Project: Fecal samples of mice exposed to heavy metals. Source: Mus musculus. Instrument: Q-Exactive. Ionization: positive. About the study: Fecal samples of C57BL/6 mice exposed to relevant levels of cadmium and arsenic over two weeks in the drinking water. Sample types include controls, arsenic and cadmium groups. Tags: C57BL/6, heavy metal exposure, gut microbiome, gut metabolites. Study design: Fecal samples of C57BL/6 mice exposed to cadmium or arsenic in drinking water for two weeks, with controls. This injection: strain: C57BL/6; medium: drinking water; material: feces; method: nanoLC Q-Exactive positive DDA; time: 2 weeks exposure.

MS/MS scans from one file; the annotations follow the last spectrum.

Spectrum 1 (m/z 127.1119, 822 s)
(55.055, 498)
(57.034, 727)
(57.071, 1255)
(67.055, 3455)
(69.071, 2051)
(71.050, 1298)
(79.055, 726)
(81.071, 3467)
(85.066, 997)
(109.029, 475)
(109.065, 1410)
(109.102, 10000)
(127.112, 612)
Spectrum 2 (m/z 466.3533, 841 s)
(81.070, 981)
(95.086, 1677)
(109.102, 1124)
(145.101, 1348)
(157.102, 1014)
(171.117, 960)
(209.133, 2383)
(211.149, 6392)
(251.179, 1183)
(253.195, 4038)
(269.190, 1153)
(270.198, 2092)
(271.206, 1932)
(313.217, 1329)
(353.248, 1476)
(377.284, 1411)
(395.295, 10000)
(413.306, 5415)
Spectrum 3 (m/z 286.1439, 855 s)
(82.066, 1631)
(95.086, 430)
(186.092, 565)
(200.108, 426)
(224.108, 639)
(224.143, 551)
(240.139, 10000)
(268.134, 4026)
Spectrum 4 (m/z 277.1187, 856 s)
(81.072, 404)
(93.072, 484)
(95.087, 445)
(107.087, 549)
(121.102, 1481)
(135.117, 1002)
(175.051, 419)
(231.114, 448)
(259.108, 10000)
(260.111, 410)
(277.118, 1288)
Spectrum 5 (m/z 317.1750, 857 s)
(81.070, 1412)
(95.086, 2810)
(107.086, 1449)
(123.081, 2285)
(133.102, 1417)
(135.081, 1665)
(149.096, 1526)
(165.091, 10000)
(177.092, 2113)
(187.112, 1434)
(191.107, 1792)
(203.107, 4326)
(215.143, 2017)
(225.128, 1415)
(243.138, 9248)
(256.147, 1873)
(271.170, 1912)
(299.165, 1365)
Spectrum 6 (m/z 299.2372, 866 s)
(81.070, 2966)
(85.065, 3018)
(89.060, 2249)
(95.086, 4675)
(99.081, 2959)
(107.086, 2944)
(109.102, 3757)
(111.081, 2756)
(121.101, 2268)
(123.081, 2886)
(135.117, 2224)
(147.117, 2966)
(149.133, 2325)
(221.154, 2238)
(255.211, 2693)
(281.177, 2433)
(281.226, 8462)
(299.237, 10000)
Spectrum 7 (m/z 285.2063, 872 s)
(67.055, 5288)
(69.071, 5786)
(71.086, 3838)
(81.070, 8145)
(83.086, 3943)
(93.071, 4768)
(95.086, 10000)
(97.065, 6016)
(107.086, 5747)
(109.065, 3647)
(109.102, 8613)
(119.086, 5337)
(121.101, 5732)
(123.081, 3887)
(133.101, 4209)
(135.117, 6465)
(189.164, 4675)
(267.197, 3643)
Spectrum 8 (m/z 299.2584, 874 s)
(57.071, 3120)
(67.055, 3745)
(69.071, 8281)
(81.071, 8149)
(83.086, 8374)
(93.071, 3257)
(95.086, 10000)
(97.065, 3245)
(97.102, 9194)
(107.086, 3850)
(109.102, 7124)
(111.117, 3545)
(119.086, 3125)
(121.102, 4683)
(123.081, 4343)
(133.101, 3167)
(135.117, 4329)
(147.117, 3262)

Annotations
1 (127.1119): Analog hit: FA 9:2 | [M+H]+ | delta -27.9949 | -CO. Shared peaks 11, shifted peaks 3. That gives C8H14O ([M+H]+). The scaffold is a hypothesis.
2 (466.3533): Ion C27H48NO5+, likely [M+NH4]+ of C27H44O5; structure open. Class: Steroids and steroid derivatives. Estimated probability 0.96.
Possible structures for C27H44O5 [M+NH4]+ (probability): 9% 7beta,12alpha-Dihydroxy-3-oxo-5beta-cholestan-26-oic acid, CC(CCCC(C)C1CCC2C3C(O)CC4CC(=O)CCC4(C)C3CC(O)C12C)C(=O)O; 4% CC(C)CC1(O)CC(C)C2C1C(=O)C1C3C(O)C(O)C4CC(O)CCC4(C)C3CCC12C; 87% something else
3 (286.1439): Ion C17H20NO3+, likely [M+H]+ of C17H19NO3; structure open.
4 (277.1187): Ion formula probably C14H17N2O4+.
5 (317.1750): Peaks explained: 243.138 C16H19O2+, 165.091 C10H13O2+. Ion formula C19H25O4+; adduct and structure open. Estimated probability 0.99.
6 (299.2372): Ion formula C21H31O+; adduct and structure open.
7 (285.2063): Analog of FA 20:3;O2; mass difference -54.0470, -C4H6. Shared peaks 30, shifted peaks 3. Ion C16H29O4+, neutral C16H28O4. The link is tentative.
8 (299.2584): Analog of FA 18:2; mass difference +18.0106, +H2O. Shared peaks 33, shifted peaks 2. Ion formula C18H35O3+. Suggests water added: a hydrated form, or a less dehydrated ion of the same compound. The link is tentative.
